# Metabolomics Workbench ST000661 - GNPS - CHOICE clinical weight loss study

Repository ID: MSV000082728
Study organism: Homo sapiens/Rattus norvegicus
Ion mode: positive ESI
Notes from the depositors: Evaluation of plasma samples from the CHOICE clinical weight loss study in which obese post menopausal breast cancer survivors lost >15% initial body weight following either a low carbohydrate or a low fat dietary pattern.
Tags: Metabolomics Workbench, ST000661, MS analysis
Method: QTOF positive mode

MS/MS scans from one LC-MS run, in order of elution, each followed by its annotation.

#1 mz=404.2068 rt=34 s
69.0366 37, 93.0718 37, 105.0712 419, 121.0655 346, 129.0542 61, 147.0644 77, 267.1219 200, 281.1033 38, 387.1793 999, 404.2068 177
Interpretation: C22H30NO6+; most likely C22H26O6 as [M+NH4]+. No structure assigned.
Chance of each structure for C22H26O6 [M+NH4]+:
Cc1ccc(C2OC3COC(c4ccc(C)cc4)OC3C(C(O)CO)O2)cc1: 47%
Cc1cccc(C2OC3COC(c4cccc(C)c4)OC3C(C(O)CO)O2)c1: 6%
Cc1ccccc1C1OC2COC(c3ccccc3C)OC2C(C(O)CO)O1: 5%
Cc1ccc(C2OCC(C3OC(c4ccc(C)cc4)OC3C(O)CO)O2)cc1: 4%
something else: 38%

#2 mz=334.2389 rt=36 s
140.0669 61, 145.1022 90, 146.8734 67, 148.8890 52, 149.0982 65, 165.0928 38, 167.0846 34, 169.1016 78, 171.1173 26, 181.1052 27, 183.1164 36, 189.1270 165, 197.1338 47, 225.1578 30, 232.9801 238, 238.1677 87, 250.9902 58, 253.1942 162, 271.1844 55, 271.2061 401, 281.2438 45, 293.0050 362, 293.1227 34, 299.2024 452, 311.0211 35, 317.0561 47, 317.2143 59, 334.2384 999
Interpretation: C20H32NO3+; most likely C20H28O3 as [M+NH4]+. No structure assigned.
Chance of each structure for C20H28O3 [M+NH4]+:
CC(C)(O)c1ccc2c(c1)CCC1C(C)(C(=O)O)CCCC21C: 11%
CC(C)c1ccc2c(c1)C(O)CC1C(C)(C(=O)O)CCCC21C: 3%
something else: 86%

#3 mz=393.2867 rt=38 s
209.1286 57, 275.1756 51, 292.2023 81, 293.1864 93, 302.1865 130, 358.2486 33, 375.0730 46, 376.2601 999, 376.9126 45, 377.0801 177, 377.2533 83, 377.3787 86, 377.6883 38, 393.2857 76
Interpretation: Composition C21H37N4O3+; not identified further. Class: Benzene and substituted derivatives.

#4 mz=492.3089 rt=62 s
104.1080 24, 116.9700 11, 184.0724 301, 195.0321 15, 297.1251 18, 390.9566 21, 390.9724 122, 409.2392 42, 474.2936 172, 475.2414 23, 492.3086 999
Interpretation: Level 3: LPC 16:2 | C24H46NO7P | [M+H]+. Double-bond position and branching are not determined.

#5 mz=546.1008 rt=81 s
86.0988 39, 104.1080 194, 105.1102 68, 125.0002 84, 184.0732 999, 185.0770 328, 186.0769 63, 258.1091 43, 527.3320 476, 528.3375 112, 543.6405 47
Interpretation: Unknown.

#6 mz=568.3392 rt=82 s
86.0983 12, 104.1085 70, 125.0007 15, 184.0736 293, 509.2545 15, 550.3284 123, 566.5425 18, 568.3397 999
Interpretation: Level 3: LPC 22:6 | C30H50NO7P | [M+H]+. The chain is known only by its carbons and double bonds.

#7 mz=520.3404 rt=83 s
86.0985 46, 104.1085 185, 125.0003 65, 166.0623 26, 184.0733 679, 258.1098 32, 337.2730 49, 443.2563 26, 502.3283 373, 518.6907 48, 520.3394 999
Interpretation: Lipid: LPC 18:2 (C26H50NO7P, [M+H]+).

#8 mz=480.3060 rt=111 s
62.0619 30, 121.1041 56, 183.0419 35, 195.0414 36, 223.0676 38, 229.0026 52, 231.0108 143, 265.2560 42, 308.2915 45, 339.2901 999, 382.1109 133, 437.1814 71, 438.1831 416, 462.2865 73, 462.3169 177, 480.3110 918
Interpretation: LPE 18:1, C23H46NO7P, [M+H]+; lysophosphatidylethanolamine by its class-specific fragments. The chain is known only by its carbons and double bonds.
